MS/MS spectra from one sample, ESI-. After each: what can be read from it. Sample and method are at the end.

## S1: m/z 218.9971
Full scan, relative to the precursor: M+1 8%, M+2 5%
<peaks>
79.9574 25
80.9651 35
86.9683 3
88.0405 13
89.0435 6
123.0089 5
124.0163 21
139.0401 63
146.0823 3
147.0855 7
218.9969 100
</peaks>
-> Likely formula C7H8O6S ([M-H]-, ion C7H7O6S-). Likely class: Organic sulfuric acids and derivatives. tR 2.0 min. Collision energy 30.
Candidates for C7H8O6S [M-H]-, with the chance of each: COc1cc(OS(=O)(=O)O)ccc1O (in silico) (0.13); (4-hydroxy-2-methoxyphenyl) hydrogen sulfate, COc1cc(O)ccc1OS(=O)(=O)O (0.09); 2-methylpyrogallol sulfate, COc1c(O)cccc1OS(=O)(=O)O (0.06); not listed (0.72)
Assigned peaks: 80.9651 HO3S-; 124.0163 C6H4O3-•; 139.0401 C7H7O3- loss of SO3; 218.9969 C7H7O6S- (precursor)

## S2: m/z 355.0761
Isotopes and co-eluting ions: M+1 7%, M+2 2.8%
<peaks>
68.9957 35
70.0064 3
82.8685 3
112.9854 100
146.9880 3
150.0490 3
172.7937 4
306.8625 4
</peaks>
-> Ion formula C12H16N2NaO9-; adduct and structure open. Another ion of the same compound would help confirm this. tR 2.7 min. Collision energy 30.
Assigned peaks: 68.9957 CH2NaO2-; 112.9854 C2H2NaO4-

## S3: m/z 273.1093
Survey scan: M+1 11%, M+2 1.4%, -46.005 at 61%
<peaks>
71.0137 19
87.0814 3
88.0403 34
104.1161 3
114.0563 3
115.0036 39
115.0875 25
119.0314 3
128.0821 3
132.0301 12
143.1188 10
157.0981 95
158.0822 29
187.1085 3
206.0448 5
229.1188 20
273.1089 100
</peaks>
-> Ion formula C11H17N2O6-; adduct and structure open. tR 3.9 min. Collision energy 30.
Assigned peaks: 71.0137 C3H3O2-; 88.0403 C3H6NO2-; 115.0036 C4H3O4-; 115.0875 C5H11N2O-; 132.0301 C4H6NO4-; 143.1188 C7H15N2O-; 157.0981 C7H13N2O2-; 158.0822 C7H12NO3-; 229.1188 C10H17N2O4- loss of CO2; 273.1089 C11H17N2O6- (precursor)

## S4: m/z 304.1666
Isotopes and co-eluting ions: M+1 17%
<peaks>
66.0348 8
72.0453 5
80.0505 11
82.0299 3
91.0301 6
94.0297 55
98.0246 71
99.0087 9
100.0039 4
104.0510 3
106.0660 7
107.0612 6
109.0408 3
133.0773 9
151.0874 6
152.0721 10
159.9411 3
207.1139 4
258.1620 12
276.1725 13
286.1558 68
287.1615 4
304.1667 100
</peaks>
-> Best ion formula, uncertain: C16H22N3O3-. tR 3.7 min. Collision energy 30.
Assigned peaks: 66.0348 C4H4N-; 72.0453 C3H6NO-; 80.0505 C5H6N-; 82.0299 C4H4NO-; 91.0301 C5H3N2-; 94.0297 C5H4NO-; 98.0246 C4H4NO2-; 99.0087 C4H3O3-; 100.0039 C3H2NO3-; 104.0510 C7H6N-; 106.0660 C7H8N-; 107.0612 C6H7N2-; 109.0408 C5H5N2O-; 133.0773 C8H9N2-; 151.0874 C8H11N2O-; 152.0721 C8H10NO2-; 207.1139 C11H15N2O2- loss of C5H7NO; 258.1620 C15H20N3O- loss of CH2O2; 276.1725 C15H22N3O2- loss of CO; 286.1558 C16H20N3O2- loss of H2O; 304.1667 C16H22N3O3- (precursor)

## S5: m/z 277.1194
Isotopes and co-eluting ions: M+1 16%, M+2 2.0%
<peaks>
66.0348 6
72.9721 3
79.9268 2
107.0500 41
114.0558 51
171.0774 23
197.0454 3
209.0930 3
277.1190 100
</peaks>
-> Ion formula C14H17N2O4-; adduct and structure open. Likely class: Carboxylic acids and derivatives. tR 3.9 min. Collision energy 30.
Assigned peaks: 66.0348 C4H4N-; 107.0500 C7H7O-; 114.0558 C5H8NO2-; 171.0774 C7H11N2O3-; 209.0930 C10H13N2O3- loss of C4H4O; 277.1190 C14H17N2O4- (precursor)

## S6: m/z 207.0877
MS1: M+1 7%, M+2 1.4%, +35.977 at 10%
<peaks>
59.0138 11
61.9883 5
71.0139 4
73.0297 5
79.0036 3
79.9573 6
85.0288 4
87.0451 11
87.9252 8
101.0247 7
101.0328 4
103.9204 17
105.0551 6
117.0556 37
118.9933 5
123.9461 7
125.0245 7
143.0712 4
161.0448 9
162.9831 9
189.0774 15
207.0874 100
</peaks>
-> Ion formula C8H15O6-; adduct and structure open. tR 1.9 min. Collision energy 30.
Assigned peaks: 59.0138 C2H3O2-; 71.0139 C3H3O2-; 73.0297 C3H5O2-; 79.0036 CH3O4-; 85.0288 C4H5O2-; 87.0451 C4H7O2-; 101.0247 C4H5O3-; 105.0551 C4H9O3-; 117.0556 C5H9O3- loss of C3H6O3; 125.0245 C6H5O3- loss of C2H10O3; 143.0712 C7H11O3- loss of CH2O2 + H2O; 161.0448 C6H9O5- loss of C2H6O; 189.0774 C8H13O5- loss of H2O; 207.0874 C8H15O6- (precursor)

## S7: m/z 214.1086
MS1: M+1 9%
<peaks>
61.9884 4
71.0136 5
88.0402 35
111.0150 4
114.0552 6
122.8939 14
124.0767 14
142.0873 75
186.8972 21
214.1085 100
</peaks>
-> Likely formula C10H17NO4 ([M-H]-, ion C10H16NO4-). Likely class: Carboxylic acids and derivatives. tR 3.9 min. Collision energy 30.
Assigned peaks: 71.0136 C3H3O2-; 88.0402 C3H6NO2-; 114.0552 C5H8NO2-; 124.0767 C7H10NO- loss of C3H6O3; 142.0873 C7H12NO2- loss of C3H4O2; 214.1085 C10H16NO4- (precursor)

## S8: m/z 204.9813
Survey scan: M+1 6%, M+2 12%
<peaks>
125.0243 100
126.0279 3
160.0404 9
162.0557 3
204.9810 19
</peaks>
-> Likely formula C6H6O6S ([M-H]-, ion C6H5O6S-). tR 3.5 min. Collision energy 30.
Candidates for C6H6O6S [M-H]-, with the chance of each: Pyrogallol-2-O-sulfate, O=S(=O)(O)Oc1c(O)cccc1O (0.06); 4-hydroxycatechol sulfate, O=S(=O)(O)Oc1cc(O)ccc1O (0.06); Pyrogallol-1-O-sulphate, O=S(=O)(O)Oc1cccc(O)c1O (0.04); (3,4-dihydroxyphenyl) hydrogen sulfate, O=S(=O)(O)Oc1ccc(O)c(O)c1 (in silico) (0.04); not listed (0.80)
Assigned peaks: 125.0243 C6H5O3- loss of SO3; 204.9810 C6H5O6S- (precursor)

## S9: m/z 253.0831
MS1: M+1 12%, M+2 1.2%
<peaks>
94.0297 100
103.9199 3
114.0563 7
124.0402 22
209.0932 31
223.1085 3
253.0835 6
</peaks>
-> Likely formula C11H14N2O5 ([M-H]-, ion C11H13N2O5-). tR 4.0 min. Collision energy 30.
Assigned peaks: 94.0297 C5H4NO-; 114.0563 C5H8NO2-; 124.0402 C6H6NO2-; 209.0932 C10H13N2O3- loss of CO2; 253.0835 C11H13N2O5- (precursor)

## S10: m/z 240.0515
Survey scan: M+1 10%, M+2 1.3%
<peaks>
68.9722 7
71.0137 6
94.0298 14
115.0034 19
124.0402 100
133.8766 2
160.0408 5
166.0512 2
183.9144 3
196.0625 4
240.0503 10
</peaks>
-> Likely formula C10H11NO6 ([M-H]-, ion C10H10NO6-). tR 3.6 min. Collision energy 30.
Candidates for C10H11NO6 [M-H]-, with the chance of each: O=Cc1ccc(CO)n1C(CC(=O)O)C(=O)O (in silico) (0.16); O=C(O)CC(C(=O)O)n1cccc1C(=O)CO (in silico) (0.03); not listed (0.81)
Assigned peaks: 71.0137 C3H3O2-; 94.0298 C5H4NO-; 115.0034 C4H3O4-; 124.0402 C6H6NO2-; 160.0408 C9H6NO2- loss of CH4O4; 240.0503 C10H10NO6- (precursor)

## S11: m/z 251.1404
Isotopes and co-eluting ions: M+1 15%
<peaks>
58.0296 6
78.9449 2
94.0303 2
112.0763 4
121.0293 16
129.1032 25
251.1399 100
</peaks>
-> Ion formula C13H19N2O3-; adduct and structure open. Likely class: Phenols. tR 2.5 min. Collision energy 30.
Assigned peaks: 58.0296 C2H4NO-; 94.0303 C5H4NO-; 112.0763 C6H10NO-; 121.0293 C7H5O2-; 129.1032 C6H13N2O-; 251.1399 C13H19N2O3- (precursor)

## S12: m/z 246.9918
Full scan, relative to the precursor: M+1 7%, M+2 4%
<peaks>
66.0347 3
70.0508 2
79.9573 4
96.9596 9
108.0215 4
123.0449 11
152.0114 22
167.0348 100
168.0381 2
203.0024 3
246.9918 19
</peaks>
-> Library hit: vanillic acid sulfateacid lactone; C8H8O7S; [M-H]-; COc1cc(C(=O)O)ccc1OS(=O)(=O)O. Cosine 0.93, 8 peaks. tR 4.2 min. Collision energy 30.
Assigned peaks: 96.9596 HO4S- hydrogen sulfate; 123.0449 C7H7O2-; 152.0114 C7H4O4-•; 167.0348 C8H7O4- (piece *Oc1ccc(C(=O)O)cc1OC); 203.0024 C7H7O5S- loss of CO2; 246.9918 C8H7O7S- (precursor)

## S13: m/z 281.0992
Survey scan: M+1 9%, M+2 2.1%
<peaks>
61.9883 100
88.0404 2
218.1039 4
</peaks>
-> Ion formula C9H17N2O8-; adduct and structure open. tR 3.3 min. Collision energy 30.

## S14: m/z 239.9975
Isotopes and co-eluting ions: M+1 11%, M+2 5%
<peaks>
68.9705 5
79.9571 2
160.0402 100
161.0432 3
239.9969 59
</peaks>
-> Likely formula C9H7NO5S ([M-H]-, ion C9H6NO5S-). tR 3.9 min. Collision energy 30.
Assigned peaks: 160.0402 C9H6NO2- loss of SO3; 239.9969 C9H6NO5S- (precursor)

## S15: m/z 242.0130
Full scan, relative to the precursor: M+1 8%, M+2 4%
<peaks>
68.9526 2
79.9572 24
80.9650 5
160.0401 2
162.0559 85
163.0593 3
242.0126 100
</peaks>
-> Likely formula C9H9NO5S ([M-H]-, ion C9H8NO5S-). Likely class: Organic sulfuric acids and derivatives. tR 4.2 min. Collision energy 30.
Candidates for C9H9NO5S [M-H]-, with the chance of each: (6-methoxy-1H-indol-5-yl) hydrogen sulfate, COc1cc2[nH]ccc2cc1OS(=O)(=O)O (0.19); Cn1ccc2cc(OS(=O)(=O)O)c(O)cc21 (in silico) (0.07); not listed (0.74)
Assigned peaks: 80.9650 HO3S-; 162.0559 C9H8NO2- loss of SO3; 242.0126 C9H8NO5S- (precursor)

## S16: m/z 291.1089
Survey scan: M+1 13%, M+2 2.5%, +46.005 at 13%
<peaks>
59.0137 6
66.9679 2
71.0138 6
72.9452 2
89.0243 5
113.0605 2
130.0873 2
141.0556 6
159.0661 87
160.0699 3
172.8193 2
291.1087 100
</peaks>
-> Likely formula C12H20O8 ([M-H]-, ion C12H19O8-). tR 2.0 min. Collision energy 30.
Assigned peaks: 59.0137 C2H3O2-; 71.0138 C3H3O2-; 89.0243 C3H5O3-; 141.0556 C7H9O3-; 159.0661 C7H11O4-; 291.1087 C12H19O8- (precursor)

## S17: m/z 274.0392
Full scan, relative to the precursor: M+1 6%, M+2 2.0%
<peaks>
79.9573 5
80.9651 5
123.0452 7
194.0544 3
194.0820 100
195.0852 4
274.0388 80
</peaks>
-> Likely formula C10H13NO6S ([M-H]-, ion C10H12NO6S-). tR 4.3 min. Collision energy 30.
Assigned peaks: 80.9651 HO3S-; 123.0452 C7H7O2-; 194.0820 C10H12NO3- loss of SO3; 274.0388 C10H12NO6S- (precursor)

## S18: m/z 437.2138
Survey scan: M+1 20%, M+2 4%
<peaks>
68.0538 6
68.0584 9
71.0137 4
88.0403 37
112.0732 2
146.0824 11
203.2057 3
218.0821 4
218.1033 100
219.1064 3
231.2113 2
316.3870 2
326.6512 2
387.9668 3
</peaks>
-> Ion formula C18H33N2O10-; adduct and structure open. Likely class: Organooxygen compounds. tR 3.4 min. Collision energy 30.
Assigned peaks: 71.0137 C3H3O2-; 88.0403 C3H6NO2-; 146.0824 C6H12NO3-; 218.1033 C9H16NO5-

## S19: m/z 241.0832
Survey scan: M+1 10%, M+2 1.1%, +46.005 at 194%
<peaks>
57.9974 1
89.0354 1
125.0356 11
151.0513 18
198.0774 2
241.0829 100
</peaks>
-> Ion formula C10H13N2O5-; adduct and structure open. Likely class: Pyrimidine nucleosides. tR 2.5 min. Collision energy 30.
Assigned peaks: 89.0354 C2H5N2O2-; 125.0356 C5H5N2O2-; 151.0513 C7H7N2O2- loss of C3H6O3; 198.0774 C9H12NO4- loss of HNCO; 241.0829 C10H13N2O5- (precursor)

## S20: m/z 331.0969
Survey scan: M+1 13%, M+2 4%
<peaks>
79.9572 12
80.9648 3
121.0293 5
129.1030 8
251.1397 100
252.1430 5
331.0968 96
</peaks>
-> Likely formula C13H20N2O6S ([M-H]-, ion C13H19N2O6S-). tR 3.9 min. Collision energy 30.
Assigned peaks: 121.0293 C7H5O2-; 129.1030 C6H13N2O-; 251.1397 C13H19N2O3- loss of SO3; 331.0968 C13H19N2O6S- (precursor)

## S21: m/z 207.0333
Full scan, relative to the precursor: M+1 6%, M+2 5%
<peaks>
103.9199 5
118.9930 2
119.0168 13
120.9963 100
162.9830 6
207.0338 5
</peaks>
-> Likely formula C7H12O5S ([M-H]-, ion C7H11O5S-). tR 4.3 min. Collision energy 30.
Candidates for C7H12O5S [M-H]-, with the chance of each: CC(CC(=O)O)SCC(O)C(=O)O (in silico) (0.04); CC(CSCC(O)C(=O)O)C(=O)O (in silico) (0.04); O=C(O)CCCSCC(O)C(=O)O (in silico) (0.04); not listed (0.88)
Assigned peaks: 119.0168 C4H7O2S- loss of C3H4O3; 120.9963 C3H5O3S- loss of C4H6O2; 207.0338 C7H11O5S- (precursor)

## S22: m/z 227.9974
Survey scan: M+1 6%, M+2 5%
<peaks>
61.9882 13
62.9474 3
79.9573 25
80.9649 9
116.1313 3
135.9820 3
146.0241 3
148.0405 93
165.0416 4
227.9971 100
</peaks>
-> Ion formula C8H6NO5S-; adduct and structure open. tR 2.4 min. Collision energy 30.
Assigned peaks: 80.9649 HO3S-; 148.0405 C8H6NO2- loss of SO3; 227.9971 C8H6NO5S- (precursor)

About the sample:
MS platform: Thermo Scientific Q Exactive Plus
